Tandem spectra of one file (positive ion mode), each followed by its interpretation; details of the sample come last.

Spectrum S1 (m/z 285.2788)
57.0701	73 C4H9+;
69.0699	27 C5H9+;
71.0855	100 C5H11+;
81.0698	20 C6H9+;
83.0854	22 C6H11+;
85.1011	27 C6H13+;
89.0595	20;
97.1011	19 C7H13+;
99.0803	59 C6H11O+;
285.2769	32 precursor
ID: The ion is C18H37O2+. Estimated probability 1.00. tR 9 s.

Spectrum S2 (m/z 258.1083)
87.0440	22 C4H7O2+;
95.0602	78 C5H7N2+;
109.0395	29 C5H5N2O+;
136.0868	100 C7H10N3+;
140.0680	27;
141.0655	69 C6H9N2O2+;
172.0157	21;
196.1079	58 C9H14N3O2+ (loss of CH2O3);
240.0976	31 C10H14N3O4+ (loss of H2O);
258.1084	41 precursor
ID: C10H16N3O5+; most likely C10H15N3O5 as [M+H]+. No structure assigned. Estimated probability 0.91. tR 16 s.

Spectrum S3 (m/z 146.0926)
60.0558	10;
84.0443	15 C4H6NO+ (loss of CH6N2O);
84.0807	10;
86.0599	42 C4H8NO+ (loss of CH4N2O);
87.0439	53 C4H7O2+ (loss of CH5N3);
104.0705	17 C4H10NO2+ (loss of CH2N2);
118.0650	14;
128.0815	12 C5H10N3O+ (loss of H2O);
130.0497	19;
146.0921	100 precursor
ID: C5H12N3O2+; most likely C5H11N3O2 as [M+H]+. No structure assigned. Estimated probability 0.99. tR 21 s.
Candidates for C5H11N3O2 [M+H]+, with the chance of each: 17% 4-guanidinobutanoic acid, NC(N)=NCCCC(=O)O; 14% 4-(hydrazinylmethylideneamino)butanoic acid, NN=CNCCCC(=O)O; 69% other

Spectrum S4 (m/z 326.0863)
85.0283	57 C4H5O2+;
92.0493	26 C6H6N+;
108.0442	16 C6H6NO+;
130.0498	42 C5H8NO3+;
131.0337	12 C5H7O4+;
152.0704	26 C8H10NO2+;
174.0759	11 C7H12NO4+;
196.0603	42 C9H10NO4+;
238.0705	18 C11H12NO5+ (loss of C3H4O3);
326.0861	100 precursor
ID: Ion formula probably C14H16NO8+. Estimated probability 0.63. tR 22 s.

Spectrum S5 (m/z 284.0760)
85.0283	14 C4H5O2+;
108.0442	28 C6H6NO+;
136.0392	39 C7H6NO2+;
154.0497	18 C7H8NO3+;
192.0653	39 C10H10NO3+ (loss of C2H4O4);
220.0602	25 C11H10NO4+ (loss of CH2O2 + H2O);
238.0706	65 C11H12NO5+ (loss of CH2O2);
242.1076	10;
266.0657	100 C12H12NO6+ (loss of H2O);
284.0765	21 precursor
ID: C12H14NO7+; most likely C12H13NO7 as [M+H]+. No structure assigned. Likely class: Carboxylic acids and derivatives. Estimated probability 0.82. tR 33 s.

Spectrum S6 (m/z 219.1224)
79.0541	48 C6H7+;
93.0698	34 C7H9+;
119.0854	43 C9H11+;
120.0573	76 C8H8O+•;
121.1010	40;
137.0959	39 C9H13O+ (loss of CH6O4);
147.0802	29 C10H11O+ (loss of H8O4);
165.0908	94 C10H13O2+ (loss of 3 H2O);
183.1015	57 C10H15O3+ (loss of 2 H2O);
201.1119	100 C10H17O4+ (loss of H2O)
ID: C10H19O5+; most likely C10H18O5 as [M+H]+. No structure assigned. Estimated probability 0.98. tR 33 s.

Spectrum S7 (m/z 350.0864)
60.0446	100 C2H6NO+;
81.0334	7 C5H5O+;
108.0442	4;
109.0283	69 C6H5O2+;
110.0316	2;
136.0390	4;
137.0232	34 C7H5O3+;
154.0496	27 C7H8NO3+;
196.0602	8 C9H10NO4+;
310.0363	2
ID: Ion formula probably C16H16NO8+. Estimated probability 0.51. tR 38 s.

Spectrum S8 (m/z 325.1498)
81.0334	24 C5H5O+;
109.0283	43 C6H5O2+;
114.1024	21 C5H12N3+;
136.0392	28 C7H6NO2+;
137.0233	24 C7H5O3+;
154.0496	23 C7H8NO3+;
155.1064	18 C9H15O2+;
232.1076	40 C12H14N3O2+ (loss of C2H7NO3);
233.0917	20 C12H13N2O3+ (loss of C2H8N2O2);
325.1498	100 precursor
ID: Ion formula probably C14H21N4O5+. Estimated probability 0.60. tR 44 s.

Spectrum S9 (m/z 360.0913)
81.0335	100 C5H5O+;
97.0284	20 C5H5O2+;
109.0284	31 C6H5O2+;
111.0075	26 C5H3O3+;
125.0232	31 C6H5O3+;
153.0181	17 C7H5O4+;
155.0337	18 C7H7O4+;
171.0286	66 C7H7O5+;
325.0546	38 C14H13O9+ (loss of H2O + NH3);
343.0654	20 C14H15O10+ (loss of NH3)
ID: Ion formula probably C14H18NO10+. Estimated probability 0.81. tR 51 s.

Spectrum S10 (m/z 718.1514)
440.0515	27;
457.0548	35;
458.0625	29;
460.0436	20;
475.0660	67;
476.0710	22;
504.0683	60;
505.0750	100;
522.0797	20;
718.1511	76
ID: No annotation. tR 54 s.

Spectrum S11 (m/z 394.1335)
81.0334	73 C5H5O+;
109.0283	30 C6H5O2+;
127.0388	85 C6H7O3+;
137.0232	21 C7H5O3+;
141.0544	10 C7H9O3+;
155.0336	100 C7H7O4+;
173.0443	18 C7H9O5+;
201.0391	10 C8H9O6+;
309.0600	8 C14H13O8+ (loss of CH11NO3);
327.0703	22 C14H15O9+ (loss of CH9NO2)
ID: The ion is C15H24NO11+. Estimated probability 1.00. tR 54 s.

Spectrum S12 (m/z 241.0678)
87.0440	10 C4H7O2+;
136.0392	12;
153.0907	21;
194.0811	14;
199.0963	10;
199.1155	10;
209.0418	100 C8H10NaO5+ (loss of CH4O);
222.0756	19;
223.0942	59;
241.0679	61 precursor
ID: C9H14NaO6+; most likely C9H14O6 as [M+Na]+. No structure assigned. Estimated probability 0.91. tR 54 s.

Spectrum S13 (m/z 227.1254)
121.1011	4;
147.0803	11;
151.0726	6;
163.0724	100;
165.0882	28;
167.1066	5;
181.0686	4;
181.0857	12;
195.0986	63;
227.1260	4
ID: No confident match or formula. tR 57 s.

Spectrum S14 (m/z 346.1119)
81.0334	100 C5H5O+;
102.0912	23;
109.0283	25 C6H5O2+;
127.0389	37 C6H7O3+;
139.0389	30 C7H7O3+;
155.0338	28 C7H7O4+;
157.0493	41 C7H9O4+;
165.0907	36 C10H13O2+;
201.1121	51 C10H17O4+;
256.0505	63
ID: The ion is C14H20NO9+. Estimated probability 0.97. tR 80 s.

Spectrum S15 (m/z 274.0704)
92.0494	17 C6H6N+;
93.0572	11 C6H7N+•;
109.0283	23 C6H5O2+;
120.0443	24 C7H6NO+;
138.0548	100 C7H8NO2+;
184.0754	7 C12H10NO+ (loss of C2H2O4);
186.0912	9 C12H12NO+ (loss of C2O4);
202.0860	15 C12H12NO2+ (loss of C2O3);
230.0808	23 C13H12NO3+ (loss of CO2);
274.0745	41
ID: Ion formula probably C14H12NO5+. Estimated probability 0.76. tR 85 s.

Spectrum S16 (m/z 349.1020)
108.0442	23 C6H6NO+;
132.0571	3;
136.0392	24 C7H6NO2+;
223.0932	6;
273.0423	4;
303.0970	56 C15H15N2O5+ (loss of CH2O2);
304.0997	5;
331.0919	69 C16H15N2O6+ (loss of H2O);
332.0949	7;
349.1021	100 precursor
ID: The ion is C16H17N2O7+. Estimated probability 0.99. tR 92 s.

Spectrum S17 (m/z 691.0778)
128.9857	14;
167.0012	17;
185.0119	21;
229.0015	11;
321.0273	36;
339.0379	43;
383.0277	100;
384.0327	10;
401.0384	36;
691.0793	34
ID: Unassigned. tR 143 s.

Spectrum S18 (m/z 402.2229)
69.0699	20 C5H9+;
90.0549	18 C3H8NO2+;
115.0864	25 C5H11N2O+;
142.0861	49 C7H12NO2+;
161.0918	21 C6H13N2O3+;
238.1433	18 C13H20NO3+;
296.1483	44 C15H22NO5+;
314.1593	100 C15H24NO6+ (loss of C3H8N2O);
359.1235	22;
385.1960	49 C18H29N2O7+ (loss of NH3)
ID: Ion formula probably C18H32N3O7+. Estimated probability 0.90. tR 146 s.

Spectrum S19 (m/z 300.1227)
105.0698	100 C8H9+;
106.0731	5;
123.1167	3;
143.0939	6;
193.1382	8;
212.1066	16 C14H14NO+ (loss of C3H4O3);
216.1230	3;
256.1328	6 C16H18NO2+ (loss of CO2);
282.1114	5 C17H16NO3+ (loss of H2O);
300.1225	69 precursor
ID: C17H18NO4+; most likely C17H17NO4 as [M+H]+. No structure assigned. Estimated probability 0.74. tR 152 s.

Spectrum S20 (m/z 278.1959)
105.0698	100 C8H9+;
165.0909	25 C10H13O2+;
183.1014	48 C10H15O3+ (loss of C3H13NO2);
197.1169	30 C11H17O3+ (loss of C2H11NO2);
201.1119	90 C10H17O4+ (loss of C3H11NO);
215.1273	28 C11H19O4+ (loss of C2H9NO);
217.0492	33;
233.1380	32 C11H21O5+ (loss of C2H7N);
237.1092	41;
261.0753	81
ID: The ion is C13H28NO5+. This ion alone may not settle the call. Estimated probability 0.93. tR 155 s.

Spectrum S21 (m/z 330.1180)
81.0334	100 C5H5O+;
87.0076	13 C3H3O3+;
109.0283	34 C6H5O2+;
113.0595	18 C6H9O2+;
127.0388	34 C6H7O3+;
141.0545	76 C7H9O3+;
155.0337	47 C7H7O4+;
159.0650	53 C7H11O4+;
312.0792	10;
330.1190	16 precursor
ID: The ion is C14H20NO8+. Estimated probability 1.00. tR 155 s.

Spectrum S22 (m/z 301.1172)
105.0697	40 C8H9+;
120.0806	22 C8H10N+;
131.0490	16 C9H7O+;
143.0939	17;
148.0754	33 C9H10NO+;
193.1382	15;
255.1123	29 C15H15N2O2+ (loss of CH2O2);
283.1072	65 C16H15N2O3+ (loss of H2O);
284.0884	19;
301.1177	100 precursor
ID: The ion is C16H17N2O4+. Estimated probability 1.00. tR 157 s.

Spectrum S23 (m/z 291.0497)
81.0334	16 C5H5O+;
81.0698	4;
95.0854	5;
109.0283	100 C6H5O2+;
110.0316	4;
127.0388	9 C6H7O3+;
137.0232	58 C7H5O3+;
162.0549	4;
249.0905	4;
266.9936	3
ID: The ion is C14H11O7+. Estimated probability 0.93. tR 167 s.

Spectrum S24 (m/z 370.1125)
60.0446	100;
81.0334	82 C5H5O+;
97.1011	28 C7H13+;
109.0283	31 C6H5O2+;
111.0440	24 C6H7O2+;
127.0389	22 C6H7O3+;
155.0338	26 C7H7O4+;
197.0803	22 C10H13O4+;
215.0909	27 C10H15O5+;
311.0755	30 C14H15O8+ (loss of C2H5NO)
ID: The ion is best explained as C16H20NO9+. tR 168 s.

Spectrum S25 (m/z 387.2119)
69.0699	30 C5H9+;
97.1011	100 C7H13+;
113.0959	40 C7H13O+;
123.0802	39 C8H11O+;
141.0908	59 C8H13O2+;
142.0860	27 C7H12NO2+;
159.0762	35 C6H11N2O3+;
165.1271	29 C11H17O+;
282.1697	48 C15H24NO4+;
351.1909	51 C18H27N2O5+ (loss of 2 H2O)
ID: Formula only (level 4): C18H30N2O7, [M+H]+. tR 174 s.

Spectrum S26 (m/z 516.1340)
81.0334	56 C5H5O+;
95.0126	5 C5H3O2+;
109.0283	100 C6H5O2+;
127.0388	50 C6H7O3+;
137.0232	50 C7H5O3+;
155.0336	92 C7H7O4+;
173.0442	13 C7H9O5+;
201.0390	5 C8H9O6+;
309.0601	6 C14H13O8+;
327.0706	13 C14H15O9+
ID: C21H26NO14+; most likely C21H22O14 as [M+NH4]+. No structure assigned. Estimated probability 0.85. tR 178 s.

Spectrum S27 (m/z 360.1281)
81.0334	100 C5H5O+;
109.0283	20 C6H5O2+;
111.0439	47 C6H7O2+;
127.0388	23 C6H7O3+;
139.0389	88 C7H7O3+;
153.0544	41 C8H9O3+;
155.0337	46 C7H7O4+;
157.0493	13 C7H9O4+;
171.0650	65 C8H11O4+;
360.1289	11 precursor
ID: C15H22NO9+; most likely C15H18O9 as [M+NH4]+. No structure assigned. Estimated probability 0.97. tR 181 s.

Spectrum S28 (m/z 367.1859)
69.0699	4 C5H9+;
72.0807	11 C4H10N+;
108.0441	5 C6H6NO+;
116.0704	8 C5H10NO2+;
118.0860	8 C5H12NO2+;
136.0391	33 C7H6NO2+;
154.0496	18 C7H8NO3+;
321.1801	11 C17H25N2O4+ (loss of CH2O2);
349.1750	34 C18H25N2O5+ (loss of H2O);
367.1860	100 precursor
ID: C18H27N2O6+; most likely C18H26N2O6 as [M+H]+. No structure assigned. Estimated probability 0.96. tR 183 s.

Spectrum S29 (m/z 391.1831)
122.0210	3 C4H5NNaO2+;
149.0230	5 C8H5O3+;
183.0736	1 C6H12N2NaO3+;
205.1196	10 C11H18NaO2+;
249.1091	3 C12H18NaO4+;
302.1354	5 C15H21NNaO4+ (loss of C3H7NO2);
320.1459	7 C15H23NNaO5+ (loss of C3H5NO);
349.1720	1 C16H26N2NaO5+ (loss of C2H2O);
373.1726	6 C18H26N2NaO5+ (loss of H2O);
391.1830	100 precursor
ID: C18H28N2NaO6+; most likely C18H28N2O6 as [M+Na]+. No structure assigned. Estimated probability 0.93. tR 184 s.

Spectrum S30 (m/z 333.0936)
120.0572	2;
121.0646	2;
151.0727	2;
155.0312	7 C5H8NaO4+;
201.0519	69 C10H10NaO3+;
202.0552	5;
223.0251	2;
292.0490	4;
315.1322	2;
333.0940	100 precursor
ID: C15H18NaO7+; most likely C15H18O7 as [M+Na]+. No structure assigned. Estimated probability 0.95. tR 184 s.

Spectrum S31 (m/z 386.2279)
111.0803	50 C7H11O+;
115.0864	26 C5H11N2O+;
139.0752	64 C8H11O2+;
142.0861	34 C7H12NO2+;
161.0918	30 C6H13N2O3+;
165.1271	52 C11H17O+;
238.1434	58 C13H20NO3+;
257.1125	20 C11H17N2O5+;
298.1642	100 C15H24NO5+ (loss of C3H8N2O);
369.2010	44 C18H29N2O6+ (loss of NH3)
ID: The ion is C18H32N3O6+. Estimated probability 0.94. tR 185 s.

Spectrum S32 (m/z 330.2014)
83.0490	28 C5H7O+;
115.0865	49 C5H11N2O+;
116.1068	38 C6H14NO+;
140.0704	55 C7H10NO2+;
141.0654	26 C6H9N2O2+;
144.0806	64 C10H10N+;
224.1278	41 C12H18NO3+;
242.1384	95 C12H20NO4+ (loss of C3H8N2O);
257.1128	95 C11H17N2O5+ (loss of C4H11N);
313.1761	100 C15H25N2O5+ (loss of NH3)
ID: C15H28N3O5+; most likely C15H24N2O5 as [M+NH4]+. No structure assigned. Estimated probability 0.85. tR 201 s.

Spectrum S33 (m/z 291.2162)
71.0491	43 C4H7O+;
81.0698	48 C6H9+;
95.0854	36 C7H11+;
123.1166	37 C9H15+;
133.1010	34 C10H13+;
149.1322	42 C11H17+;
191.1791	52 C14H23+;
201.1635	36 C15H21+ (loss of H10O5);
219.1740	100 C15H23O+ (loss of H8O4);
237.1844	93 C15H25O2+ (loss of 3 H2O)
ID: C15H31O5+; most likely C15H30O5 as [M+H]+. No structure assigned. Estimated probability 0.98. tR 201 s.

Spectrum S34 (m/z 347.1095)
71.0491	3;
85.0284	3;
123.1167	3;
136.0616	9;
163.0728	2;
169.0470	20 C6H10NaO4+;
201.0519	98 C10H10NaO3+;
202.0552	7;
202.1073	3;
347.1093	100 precursor
ID: C16H20NaO7+; most likely C16H20O7 as [M+Na]+. No structure assigned. Estimated probability 0.97. tR 203 s.

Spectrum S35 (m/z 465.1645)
81.0334	31 C5H5O+;
107.0490	11 C7H7O+;
120.0806	13 C8H10N+;
121.0646	28 C8H9O+;
136.0392	28 C7H6NO2+;
146.0598	30 C9H8NO+;
154.0496	34 C7H8NO3+;
206.0809	10 C11H12NO3+;
447.1540	20 C25H23N2O6+ (loss of H2O);
465.1639	100 precursor
ID: C25H25N2O7+; most likely C25H24N2O7 as [M+H]+. No structure assigned. Estimated probability 0.94. tR 203 s.

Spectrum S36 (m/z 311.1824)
81.0335	1;
81.0697	1;
99.0805	1;
165.0546	1;
249.1820	40 C14H26NaO2+ (loss of CH2O3);
250.1854	4;
265.0715	1;
276.0585	1;
293.1714	3 C15H26NaO4+ (loss of H2O);
311.1819	100 precursor
ID: C15H28NaO5+; most likely C15H28O5 as [M+Na]+. No structure assigned. Estimated probability 0.99. tR 209 s.
Candidates for C15H28O5 [M+Na]+, with the chance of each: 18% 3-hydroxypentadecanedioic acid, O=C(O)CCCCCCCCCCCC(O)CC(=O)O; 82% other

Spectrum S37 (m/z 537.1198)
81.0333	2;
333.0573	7 C14H14NaO8+;
351.0681	2 C14H16NaO9+;
383.0919	2;
475.2199	2;
505.0942	47 C21H22NaO13+ (loss of CH4O);
506.0970	5;
519.1104	30 C22H24NaO13+ (loss of H2O);
520.1133	4;
537.1204	100 precursor
ID: C22H26NaO14+; most likely C22H26O14 as [M+Na]+. No structure assigned. Estimated probability 0.94. tR 209 s.

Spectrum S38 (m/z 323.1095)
153.0543	33 C8H9O3+;
177.0519	33 C8H10NaO3+;
181.0492	59 C9H9O4+;
207.1353	15 C11H20NaO2+;
219.0648	30 C12H11O4+;
221.0418	22 C9H10NaO5+;
239.0521	17 C9H12NaO6+ (loss of C5H8O);
261.0754	37;
263.0547	15;
323.1095	100 precursor
ID: C14H20NaO7+; most likely C14H20O7 as [M+Na]+. No structure assigned. Estimated probability 0.94. tR 221 s.

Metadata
Source: Alternaria
Instrument: Q Exactive
Study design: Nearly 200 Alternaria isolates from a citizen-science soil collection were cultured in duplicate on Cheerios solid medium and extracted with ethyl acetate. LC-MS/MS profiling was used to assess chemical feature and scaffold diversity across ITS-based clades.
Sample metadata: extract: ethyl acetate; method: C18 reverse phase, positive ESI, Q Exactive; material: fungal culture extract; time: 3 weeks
Study: Chemical and Genetic Fungal Diversity
Repository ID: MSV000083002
